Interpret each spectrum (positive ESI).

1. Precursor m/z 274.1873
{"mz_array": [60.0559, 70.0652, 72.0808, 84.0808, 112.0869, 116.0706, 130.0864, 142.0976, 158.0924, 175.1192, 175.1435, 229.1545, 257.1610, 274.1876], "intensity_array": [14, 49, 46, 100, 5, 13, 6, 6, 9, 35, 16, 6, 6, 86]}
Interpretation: C11H24N5O3+; most likely C11H23N5O3 as [M+H]+. No structure assigned. Likely class: Carboxylic acids and derivatives. Confidence 0.94. Eluted at 18 s.
Peak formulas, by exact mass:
- 70.0652 C4H8N+
- 72.0808 C4H10N+
- 84.0808 C5H10N+
- 112.0869 C5H10N3+
- 116.0706 C5H10NO2+
- 130.0864 C6H12NO2+
- 142.0976 C6H12N3O+
- 158.0924 C6H12N3O2+
- 175.1192 C6H15N4O2+ (loss of C5H9NO)
- 175.1435 C8H19N2O2+ (loss of C3H5N3O)
- 257.1610 C11H21N4O3+ (loss of NH3)
- 274.1876 C11H24N5O3+ (precursor)
Ranked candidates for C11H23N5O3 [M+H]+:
- Arg-Val, CC(C)C(NC(=O)C(N)CCCNC(=N)N)C(=O)O: 0.06
- Valylarginine, CC(C)C(N)C(=O)NC(CCCNC(=N)N)C(=O)O: 0.04
- other: 0.90

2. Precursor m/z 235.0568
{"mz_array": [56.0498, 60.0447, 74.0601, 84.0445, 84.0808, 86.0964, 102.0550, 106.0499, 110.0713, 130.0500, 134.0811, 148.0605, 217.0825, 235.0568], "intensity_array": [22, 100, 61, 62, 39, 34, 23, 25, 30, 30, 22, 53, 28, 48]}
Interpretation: Composition C6H13KN4NaO2+; not identified further. Another ion of the same compound would help confirm this. Confidence 0.97. Eluted at 19 s.
Peak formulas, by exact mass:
- 56.0498 C3H6N+
- 60.0447 C2H6NO+
- 74.0601 C3H8NO+
- 84.0445 C4H6NO+
- 84.0808 C5H10N+
- 86.0964 C5H12N+
- 102.0550 C4H8NO2+
- 110.0713 C5H8N3+
- 235.0568 C6H13KN4NaO2+ (precursor)

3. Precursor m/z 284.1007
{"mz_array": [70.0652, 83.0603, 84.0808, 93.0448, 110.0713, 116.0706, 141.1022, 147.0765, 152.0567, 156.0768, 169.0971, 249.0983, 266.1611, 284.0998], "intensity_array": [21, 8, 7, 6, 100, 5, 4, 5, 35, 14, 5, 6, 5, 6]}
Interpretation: C10H19KN3O4+; most likely C10H19N3O4 as [M+K]+. No structure assigned. Likely class: Carboxylic acids and derivatives. Another ion of the same compound would help confirm this. Confidence 0.90. Eluted at 23 s.
Peak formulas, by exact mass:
- 70.0652 C4H8N+
- 83.0603 C4H7N2+
- 84.0808 C5H10N+
- 93.0448 C5H5N2+
- 110.0713 C5H8N3+
- 116.0706 C5H10NO2+
- 147.0765 C5H11N2O3+
- 156.0768 C6H10N3O2+
- 169.0971 C8H13N2O2+
- 284.0998 C10H19KN3O4+ (precursor)

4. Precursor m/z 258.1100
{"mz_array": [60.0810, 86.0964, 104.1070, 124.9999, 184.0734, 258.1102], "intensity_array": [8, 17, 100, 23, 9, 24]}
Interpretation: No confident match or formula. Eluted at 26 s.

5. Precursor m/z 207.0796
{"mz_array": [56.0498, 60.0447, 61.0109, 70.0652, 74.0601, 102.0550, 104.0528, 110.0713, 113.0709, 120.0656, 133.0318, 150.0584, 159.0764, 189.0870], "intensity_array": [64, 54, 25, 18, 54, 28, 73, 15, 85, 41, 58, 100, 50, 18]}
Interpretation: Formula C7H14N2O3S, ion [M+H]+. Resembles Glycyl-dl-methionine (CSCCC(NC(=O)CN)C(=O)O) but not peak for peak; possibly an isomer. (Organic acids and derivatives / Carboxylic acids and derivatives). Eluted at 26 s.
Peak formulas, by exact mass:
- 56.0498 C3H6N+
- 60.0447 C2H6NO+
- 61.0109 C2H5S+
- 70.0652 C4H8N+
- 74.0601 C3H8NO+
- 102.0550 C4H8NO2+
- 104.0528 C4H10NS+
- 113.0709 C5H9N2O+ (loss of C2H6O2S)
- 133.0318 C5H9O2S+ (loss of C2H6N2O)
- 150.0584 C5H12NO2S+ (loss of C2H3NO)
- 159.0764 C6H11N2O3+ (loss of CH4S)

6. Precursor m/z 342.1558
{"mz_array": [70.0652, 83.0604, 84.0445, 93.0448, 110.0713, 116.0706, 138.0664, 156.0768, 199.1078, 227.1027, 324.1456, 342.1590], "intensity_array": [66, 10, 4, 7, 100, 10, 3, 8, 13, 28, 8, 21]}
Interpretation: Composition C17H20N5O3+; not identified further. Likely class: Carboxylic acids and derivatives. Confidence 1.00. Eluted at 38 s.
Peak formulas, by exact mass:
- 70.0652 C4H8N+
- 83.0604 C4H7N2+
- 93.0448 C5H5N2+
- 110.0713 C5H8N3+
- 116.0706 C5H10NO2+
- 156.0768 C6H10N3O2+
- 199.1078 C9H15N2O3+
- 324.1456 C17H18N5O2+ (loss of H2O)
- 342.1590 C17H20N5O3+ (precursor)

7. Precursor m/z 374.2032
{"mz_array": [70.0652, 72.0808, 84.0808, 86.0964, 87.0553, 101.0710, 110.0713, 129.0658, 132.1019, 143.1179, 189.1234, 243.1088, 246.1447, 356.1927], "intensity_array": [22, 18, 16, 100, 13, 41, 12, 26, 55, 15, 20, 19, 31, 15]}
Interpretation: C15H28N5O6+; most likely C15H27N5O6 as [M+H]+. No structure assigned. Likely class: Polypeptides. Confidence 0.98. Eluted at 118 s.
Peak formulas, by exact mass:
- 70.0652 C4H8N+
- 72.0808 C4H10N+
- 84.0808 C5H10N+
- 86.0964 C5H12N+
- 87.0553 C3H7N2O+
- 101.0710 C4H9N2O+
- 110.0713 C5H8N3+
- 129.0658 C5H9N2O2+
- 132.1019 C6H14NO2+
- 143.1179 C7H15N2O+
- 189.1234 C8H17N2O3+
- 243.1088 C9H15N4O4+
- 246.1447 C10H20N3O4+
- 356.1927 C15H26N5O5+ (loss of H2O)

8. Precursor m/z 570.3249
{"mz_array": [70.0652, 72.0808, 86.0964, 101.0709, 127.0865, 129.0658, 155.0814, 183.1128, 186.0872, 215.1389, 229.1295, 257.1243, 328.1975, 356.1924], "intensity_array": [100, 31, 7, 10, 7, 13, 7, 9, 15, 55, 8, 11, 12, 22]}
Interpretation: C25H44N7O8+; most likely C25H43N7O8 as [M+H]+. No structure assigned. Likely class: Polypeptides. Confidence 0.93. Eluted at 130 s.
Peak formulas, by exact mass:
- 70.0652 C4H8N+
- 72.0808 C4H10N+
- 86.0964 C5H12N+
- 101.0709 C4H9N2O+
- 127.0865 C6H11N2O+
- 129.0658 C5H9N2O2+
- 155.0814 C7H11N2O2+
- 183.1128 C9H15N2O2+
- 186.0872 C7H12N3O3+
- 215.1389 C10H19N2O3+
- 229.1295 C9H17N4O3+
- 257.1243 C10H17N4O4+
- 356.1924 C15H26N5O5+
Ranked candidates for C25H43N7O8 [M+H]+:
- CC(N)C(=O)NCC(=O)NCC(=O)NC(C)C(=O)NC(C(=O)N1CCCC1C(=O)NC(C(=O)O)C(C)C)C(C)C (in silico): 0.07
- CC(NC(=O)CN)C(=O)NCC(=O)NC(C)C(=O)NC(C(=O)N1CCCC1C(=O)NC(C(=O)O)C(C)C)C(C)C (in silico): 0.03
- other: 0.90

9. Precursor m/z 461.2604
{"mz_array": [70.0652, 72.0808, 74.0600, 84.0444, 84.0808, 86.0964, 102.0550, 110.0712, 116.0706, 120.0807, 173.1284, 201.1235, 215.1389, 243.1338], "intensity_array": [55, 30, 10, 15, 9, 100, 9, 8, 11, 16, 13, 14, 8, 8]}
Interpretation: C20H37N4O8+; most likely C20H36N4O8 as [M+H]+. No structure assigned. Confidence 0.94. Eluted at 135 s.
Peak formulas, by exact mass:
- 70.0652 C4H8N+
- 72.0808 C4H10N+
- 74.0600 C3H8NO+
- 84.0444 C4H6NO+
- 84.0808 C5H10N+
- 86.0964 C5H12N+
- 102.0550 C4H8NO2+
- 110.0712 C5H8N3+
- 116.0706 C5H10NO2+
- 120.0807 C8H10N+
- 173.1284 C8H17N2O2+
- 201.1235 C9H17N2O3+
- 215.1389 C10H19N2O3+
- 243.1338 C11H19N2O4+

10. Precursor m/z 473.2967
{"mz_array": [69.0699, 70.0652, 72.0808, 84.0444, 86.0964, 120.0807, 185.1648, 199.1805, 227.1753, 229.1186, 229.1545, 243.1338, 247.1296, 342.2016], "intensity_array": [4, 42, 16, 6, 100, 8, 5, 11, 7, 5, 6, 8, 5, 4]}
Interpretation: C22H41N4O7+; most likely C22H40N4O7 as [M+H]+. No structure assigned. Confidence 0.97. Eluted at 141 s.
Peak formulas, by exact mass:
- 69.0699 C5H9+
- 70.0652 C4H8N+
- 72.0808 C4H10N+
- 84.0444 C4H6NO+
- 86.0964 C5H12N+
- 120.0807 C8H10N+
- 185.1648 C10H21N2O+
- 199.1805 C11H23N2O+
- 227.1753 C12H23N2O2+
- 229.1186 C10H17N2O4+
- 229.1545 C11H21N2O3+
- 243.1338 C11H19N2O4+
- 247.1296 C10H19N2O5+
- 342.2016 C16H28N3O5+

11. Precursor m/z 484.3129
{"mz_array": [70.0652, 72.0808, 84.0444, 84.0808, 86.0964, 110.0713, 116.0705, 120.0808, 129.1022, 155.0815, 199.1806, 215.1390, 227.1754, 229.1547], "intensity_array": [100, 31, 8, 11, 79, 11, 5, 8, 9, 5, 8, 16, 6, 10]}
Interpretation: Composition C23H42N5O6+; not identified further. Likely class: Polypeptides. Confidence 0.92. Eluted at 141 s.
Peak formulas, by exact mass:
- 70.0652 C4H8N+
- 72.0808 C4H10N+
- 84.0444 C4H6NO+
- 84.0808 C5H10N+
- 86.0964 C5H12N+
- 110.0713 C5H8N3+
- 116.0705 C5H10NO2+
- 120.0808 C8H10N+
- 129.1022 C6H13N2O+
- 155.0815 C7H11N2O2+
- 199.1806 C11H23N2O+
- 215.1390 C10H19N2O3+
- 227.1754 C12H23N2O2+
- 229.1547 C11H21N2O3+

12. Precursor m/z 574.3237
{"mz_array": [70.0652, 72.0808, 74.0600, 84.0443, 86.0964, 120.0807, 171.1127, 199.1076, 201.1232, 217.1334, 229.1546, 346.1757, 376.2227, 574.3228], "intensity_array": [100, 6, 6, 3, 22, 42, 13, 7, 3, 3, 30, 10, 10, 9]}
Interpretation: C29H44N5O7+; most likely C29H43N5O7 as [M+H]+. No structure assigned. Likely class: Polypeptides. Confidence 0.99. Eluted at 143 s.
Peak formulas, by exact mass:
- 70.0652 C4H8N+
- 72.0808 C4H10N+
- 74.0600 C3H8NO+
- 86.0964 C5H12N+
- 120.0807 C8H10N+
- 171.1127 C8H15N2O2+
- 199.1076 C9H15N2O3+
- 229.1546 C11H21N2O3+
- 346.1757 C18H24N3O4+
- 376.2227 C20H30N3O4+
- 574.3228 C29H44N5O7+ (precursor)

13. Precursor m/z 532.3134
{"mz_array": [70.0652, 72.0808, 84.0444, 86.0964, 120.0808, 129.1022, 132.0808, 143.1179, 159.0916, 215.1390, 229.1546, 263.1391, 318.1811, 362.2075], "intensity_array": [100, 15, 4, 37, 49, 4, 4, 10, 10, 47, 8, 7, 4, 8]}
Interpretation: C27H42N5O6+; most likely C27H41N5O6 as [M+H]+. No structure assigned. Likely class: Polypeptides. Confidence 0.96. Eluted at 144 s.
Peak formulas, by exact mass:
- 70.0652 C4H8N+
- 72.0808 C4H10N+
- 84.0444 C4H6NO+
- 86.0964 C5H12N+
- 120.0808 C8H10N+
- 143.1179 C7H15N2O+
- 159.0916 C10H11N2+
- 215.1390 C10H19N2O3+
- 229.1546 C11H21N2O3+
- 263.1391 C14H19N2O3+
- 362.2075 C19H28N3O4+
Ranked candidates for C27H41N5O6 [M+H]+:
- CCC(C)C(NC(=O)CN)C(=O)NC(Cc1ccccc1)C(=O)N1CCCC1C(=O)NC(C(=O)O)C(C)C (in silico): 0.18
- other: 0.82

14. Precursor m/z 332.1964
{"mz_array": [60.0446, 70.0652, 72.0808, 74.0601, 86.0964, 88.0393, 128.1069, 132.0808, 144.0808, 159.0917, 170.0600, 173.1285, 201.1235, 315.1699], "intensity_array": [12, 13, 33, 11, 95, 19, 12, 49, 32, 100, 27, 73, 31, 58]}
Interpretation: Best ion formula, uncertain: C18H26N3O3+. Likely class: Carboxylic acids and derivatives. Confidence 0.68. Eluted at 146 s.
Peak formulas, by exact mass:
- 60.0446 C2H6NO+
- 70.0652 C4H8N+
- 72.0808 C4H10N+
- 74.0601 C3H8NO+
- 86.0964 C5H12N+
- 88.0393 C3H6NO2+
- 128.1069 C7H14NO+
- 132.0808 C9H10N+
- 144.0808 C10H10N+
- 159.0917 C10H11N2+
- 170.0600 C11H8NO+
- 173.1285 C8H17N2O2+
- 201.1235 C9H17N2O3+
- 315.1699 C18H23N2O3+ (loss of NH3)
Ranked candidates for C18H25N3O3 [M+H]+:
- COC(=O)C(CC(C)C)NC(=O)C(N)Cc1c[nH]c2ccccc12: 0.09
- CCC(C)C(NC(=O)C(N)Cc1c[nH]c2ccccc12)C(=O)OC (in silico): 0.04
- other: 0.87

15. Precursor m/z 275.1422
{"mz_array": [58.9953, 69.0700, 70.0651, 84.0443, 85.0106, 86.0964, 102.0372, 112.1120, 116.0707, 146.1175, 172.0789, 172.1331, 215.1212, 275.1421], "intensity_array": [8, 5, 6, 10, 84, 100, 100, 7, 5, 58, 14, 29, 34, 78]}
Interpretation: C12H23N2O3S+; most likely C12H22N2O3S as [M+H]+. No structure assigned. Likely class: Carboxylic acids and derivatives. Confidence 0.71. Eluted at 149 s.
Peak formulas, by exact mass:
- 58.9953 C2H3S+
- 69.0700 C5H9+
- 70.0651 C4H8N+
- 84.0443 C4H6NO+
- 85.0106 C4H5S+
- 86.0964 C5H12N+
- 102.0372 C4H8NS+
- 112.1120 C7H14N+
- 116.0707 C5H10NO2+
- 146.1175 C7H16NO2+
- 172.0789 C8H14NOS+
- 172.1331 C9H18NO2+
- 215.1212 C10H19N2OS+ (loss of C2H4O2)
- 275.1421 C12H23N2O3S+ (precursor)

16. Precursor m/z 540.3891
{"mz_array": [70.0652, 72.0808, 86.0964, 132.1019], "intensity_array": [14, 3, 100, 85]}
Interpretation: Best ion formula, uncertain: C30H54NO7+. Another ion of the same compound would help confirm this. Confidence 0.67. Eluted at 163 s.
Peak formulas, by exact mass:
- 70.0652 C4H8N+
- 86.0964 C5H12N+
- 132.1019 C6H14NO2+

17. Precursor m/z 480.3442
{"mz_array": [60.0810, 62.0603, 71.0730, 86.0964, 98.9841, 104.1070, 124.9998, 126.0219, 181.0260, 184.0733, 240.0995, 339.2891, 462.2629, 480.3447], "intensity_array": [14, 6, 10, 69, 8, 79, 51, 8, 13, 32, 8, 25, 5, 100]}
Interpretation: C24H51NO6P+; most likely C24H50NO6P as [M+H]+. No structure assigned. Likely class: Glycerophospholipids. Confidence 0.92. Eluted at 177 s.
Peak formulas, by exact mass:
- 60.0810 C3H10N+
- 62.0603 C2H8NO+
- 86.0964 C5H12N+
- 98.9841 H4O4P+
- 104.1070 C5H14NO+
- 124.9998 C2H6O4P+
- 181.0260 C5H10O5P+
- 184.0733 C5H15NO4P+
- 240.0995 C8H19NO5P+
- 339.2891 C21H39O3+
- 480.3447 C24H51NO6P+ (precursor)

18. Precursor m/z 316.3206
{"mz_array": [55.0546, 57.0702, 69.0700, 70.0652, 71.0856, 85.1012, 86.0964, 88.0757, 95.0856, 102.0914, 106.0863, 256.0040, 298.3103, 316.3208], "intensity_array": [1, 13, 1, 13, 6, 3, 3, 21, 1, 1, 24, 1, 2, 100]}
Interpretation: Level 3: related to the [M+H]+ ion of 2,2'-(Tetradecylimino)diethanol, CCCCCCCCCCCCCCN(CCO)CCO, with +CH2 (+14.0157 Da). So [M+H]+ of C19H41NO2. Reads as one more CH2 (methylated form or homolog). The link is tentative. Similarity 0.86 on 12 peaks. Eluted at 180 s.
Peak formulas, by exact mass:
- 55.0546 C4H7+
- 57.0702 C4H9+
- 69.0700 C5H9+
- 70.0652 C4H8N+
- 71.0856 C5H11+
- 85.1012 C6H13+
- 86.0964 C5H12N+
- 88.0757 C4H10NO+
- 102.0914 C5H12NO+
- 106.0863 C4H12NO2+
- 298.3103 C19H40NO+ (loss of H2O)
- 316.3208 C19H42NO2+ (precursor)

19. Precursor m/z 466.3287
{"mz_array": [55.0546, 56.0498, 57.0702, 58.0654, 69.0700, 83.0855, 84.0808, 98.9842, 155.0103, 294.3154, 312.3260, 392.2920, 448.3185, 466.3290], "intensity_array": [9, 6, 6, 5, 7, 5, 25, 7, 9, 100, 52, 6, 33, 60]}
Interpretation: Composition C23H49NO6P+; not identified further. Likely class: Glycerophospholipids. Confidence 1.00. Eluted at 183 s.
Peak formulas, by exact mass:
- 55.0546 C4H7+
- 56.0498 C3H6N+
- 57.0702 C4H9+
- 58.0654 C3H8N+
- 69.0700 C5H9+
- 83.0855 C6H11+
- 84.0808 C5H10N+
- 98.9842 H4O4P+
- 155.0103 C3H8O5P+
- 294.3154 C20H40N+
- 312.3260 C20H42NO+
- 392.2920 C20H43NO4P+ (loss of C3H6O2)
- 448.3185 C23H47NO5P+ (loss of H2O)
- 466.3290 C23H49NO6P+ (precursor)

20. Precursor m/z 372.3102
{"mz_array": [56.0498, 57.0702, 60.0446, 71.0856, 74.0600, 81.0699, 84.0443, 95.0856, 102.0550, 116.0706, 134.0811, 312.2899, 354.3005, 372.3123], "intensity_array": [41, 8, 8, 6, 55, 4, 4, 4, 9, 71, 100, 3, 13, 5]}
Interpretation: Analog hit: Thr-C16:0 | CCCCCCCCCCCCCCCC(=O)NC(C(=O)O)C(C)O | [M+H]+ | delta +14.0157 | +CH2. So [M+H]+ of C21H41NO4. Reads as one more CH2 (methylated form or homolog). The scaffold is a hypothesis. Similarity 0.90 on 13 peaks. Eluted at 193 s.
Peak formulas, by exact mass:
- 56.0498 C3H6N+
- 57.0702 C4H9+
- 71.0856 C5H11+
- 74.0600 C3H8NO+
- 81.0699 C6H9+
- 84.0443 C4H6NO+
- 95.0856 C7H11+
- 102.0550 C4H8NO2+
- 116.0706 C5H10NO2+
- 134.0811 C5H12NO3+
- 354.3005 C21H40NO3+ (loss of H2O)
- 372.3123 C21H42NO4+ (precursor)

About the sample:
Sample origin: Mus musculus
MS platform: Q Exactive
Sample: treatment: uninfected control; health: healthy; time: 89 days post infection; method: C8 reverse phase, positive mode, Q Exactive ddMS2; setting: duodenum; material: small intestine tissue; distance from anus: 50 cm
Study: Mice GIMap Small-Intestine Positive
Repository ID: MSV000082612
